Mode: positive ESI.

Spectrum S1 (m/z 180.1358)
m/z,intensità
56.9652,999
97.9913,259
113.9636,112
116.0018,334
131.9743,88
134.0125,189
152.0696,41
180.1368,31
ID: Not annotated. Elutes at 4.6 min.

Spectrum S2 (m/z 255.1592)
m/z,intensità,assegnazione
57.0704,118,C4H9+
95.0856,53,C7H11+
109.1011,201,C8H13+
125.0958,66,C8H13O+
135.0803,84,C9H11O+
137.0955,79,C9H13O+
139.0754,146,C8H11O2+
149.1324,122,C11H17+
151.1478,172,C11H19+
153.0910,41,C9H13O2+
167.1426,99,C11H19O+
191.1428,36,
193.1584,38,
195.1378,999,C12H19O2+
227.0800,31,
255.1596,38,precursor
ID: Ion C14H23O4+, likely [M+H]+ of C14H22O4; structure open. Elutes at 4.8 min.

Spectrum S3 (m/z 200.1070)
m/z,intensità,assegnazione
91.0349,20,
96.0998,18,
106.0652,88,C7H8N+
108.0442,102,C6H6NO+
109.0523,193,C6H7NO+•
117.9596,37,
135.9700,29,
182.0970,26,C13H12N+
200.1072,999,precursor
ID: Ion C13H14NO+, likely [M+H]+ of C13H13NO; structure open. Elutes at 4.9 min.

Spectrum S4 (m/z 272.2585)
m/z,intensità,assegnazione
57.0704,37,C4H9+
60.0812,160,C3H10N+
69.0701,47,C5H9+
71.0859,31,C5H11+
83.0856,59,C6H11+
86.0601,76,C4H8NO+
97.1013,40,C7H13+
100.0757,159,
213.2117,39,
254.2477,999,C16H32NO+
272.2586,403,precursor
ID: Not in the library, but it fragments like 3-hydroxytridecanoyl amylamine (CCCCCCCCCCC(O)CC(=O)NCCCCC) offset by -28.0313 = -C2H4. Likely C16H33NO2, observed as [M+H]+. Suggests C2H4 fewer (chain two carbons shorter). The scaffold is a hypothesis. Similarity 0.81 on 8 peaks. Elutes at 5.2 min.

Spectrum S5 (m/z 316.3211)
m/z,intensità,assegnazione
58.0657,323,C3H8N+
59.0734,999,
60.0812,37,
114.1280,42,C7H16N+
128.1430,56,C8H18N+
142.1591,56,C9H20N+
170.1899,34,
184.2055,60,C12H26N+
198.2214,66,C13H28N+
212.2370,97,C14H30N+
226.2527,80,C15H32N+
240.2693,40,
242.2479,50,C15H32NO+
256.2636,418,C16H34NO+
270.2789,638,C17H36NO+
284.2948,116,C18H38NO+
298.3110,80,C19H40NO+
316.3210,658,precursor
ID: The ion is C19H42NO2+. Elutes at 5.3 min.

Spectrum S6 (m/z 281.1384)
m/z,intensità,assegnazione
57.0341,135,C3H5O+
61.0288,155,C2H5O2+
69.0338,459,C4H5O+
71.0493,33,
81.0335,49,C5H5O+
82.9449,62,
83.0491,164,C5H7O+
85.0285,188,C4H5O2+
91.0391,107,C3H7O3+
99.0441,48,C5H7O2+
107.0855,639,C8H11+
111.0440,87,C6H7O2+
119.0858,61,C9H11+
129.0547,106,C6H9O3+
135.0804,999,C9H11O+
147.0649,75,C6H11O4+
ID: The ion is C15H21O5+. Elutes at 5.5 min.
Structure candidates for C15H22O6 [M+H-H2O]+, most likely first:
Cc1ccc(C2OC(CO)C(O)C(C(O)CO)O2)cc1C, p=0.27
Cc1ccc(C2OCC(O)C(C(O)C(O)CO)O2)cc1C, p=0.09
Cc1ccc(C2OCC(O)C(C(O)C(O)CO)O2)c(C)c1, p=0.07
other, p=0.57

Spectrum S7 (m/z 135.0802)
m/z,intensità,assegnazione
79.0544,52,C6H7+
91.0542,128,C7H7+
105.0699,129,C8H9+
107.0855,999,C8H11+
109.0647,77,C7H9O+
119.0602,39,
135.0804,109,precursor
ID: The ion is C9H11O+. Likely class: Benzene and substituted derivatives. Elutes at 5.5 min.

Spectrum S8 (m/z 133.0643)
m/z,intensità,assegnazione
79.0544,174,C6H7+
89.0019,27,
91.0542,45,C7H7+
92.0575,30,
95.0490,38,C6H7O+
98.0073,27,
103.0541,75,C8H7+
105.0699,797,C8H9+
123.0803,286,
133.0647,999,precursor
ID: The ion is C9H9O+. Likely class: Benzene and substituted derivatives. Elutes at 5.6 min.

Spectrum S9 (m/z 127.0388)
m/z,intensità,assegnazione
53.0392,52,C4H5+
55.0183,39,C3H3O+
57.9352,60,
67.0546,32,
67.9352,50,
69.0341,55,C4H5O+
71.0493,114,C4H7O+
81.0337,410,C5H5O+
84.9597,138,
85.9630,37,
95.0492,45,
97.0943,25,
99.0442,85,C5H7O2+
109.0286,151,C6H5O2+
110.0236,33,
116.9718,86,
118.9675,84,
127.0390,999,precursor
ID: The ion is C6H7O3+. Elutes at 5.6 min.

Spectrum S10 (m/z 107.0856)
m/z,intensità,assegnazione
65.0390,74,C5H5+
79.0544,149,C6H7+
91.0542,971,C7H7+
105.0699,437,
107.0855,999,precursor
ID: The ion is C8H11+. Elutes at 5.6 min.

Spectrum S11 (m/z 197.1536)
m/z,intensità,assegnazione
57.0704,746,C4H9+
72.9372,40,
83.0492,103,C5H7O+
95.0853,75,C7H11+
113.9636,170,
114.9652,75,
127.0754,50,C7H11O2+
131.9743,95,
132.9762,77,
141.0909,999,C8H13O2+
197.1535,787,precursor
ID: Ion C12H21O2+, likely [M+H]+ of C12H20O2; structure open. Elutes at 5.7 min.
Structure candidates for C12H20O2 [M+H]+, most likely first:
2-tert-butyl-5,5-dimethylcyclohexane-1,3-dione, CC1(C)CC(=O)C(C(C)(C)C)C(=O)C1, p=0.44
5,5-dimethyl-3-(2-methylpropoxy)cyclohex-2-en-1-one, CC(C)COC1=CC(=O)CC(C)(C)C1, p=0.06
other, p=0.50

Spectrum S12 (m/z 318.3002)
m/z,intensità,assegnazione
56.0500,38,C3H6N+
57.0703,37,C4H9+
58.0655,64,C3H8N+
71.0859,62,C5H11+
74.0602,92,C3H8NO+
88.0758,110,C4H10NO+
118.0861,107,C5H12NO2+
122.0810,118,C4H12NO3+
137.8163,51,
270.2788,454,C17H36NO+
300.2922,63,
318.3000,999,precursor
ID: The ion is C18H40NO3+. Elutes at 5.8 min.
Structure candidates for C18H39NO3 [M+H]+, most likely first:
N,N-bis(2-hydroxyethyl)tetradecan-1-amine oxide, CCCCCCCCCCCCCC[N+]([O-])(CCO)CCO, p=0.27
other, p=0.73

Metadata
Source given for the study: environmental samples
Instrument: Q Exactive
Study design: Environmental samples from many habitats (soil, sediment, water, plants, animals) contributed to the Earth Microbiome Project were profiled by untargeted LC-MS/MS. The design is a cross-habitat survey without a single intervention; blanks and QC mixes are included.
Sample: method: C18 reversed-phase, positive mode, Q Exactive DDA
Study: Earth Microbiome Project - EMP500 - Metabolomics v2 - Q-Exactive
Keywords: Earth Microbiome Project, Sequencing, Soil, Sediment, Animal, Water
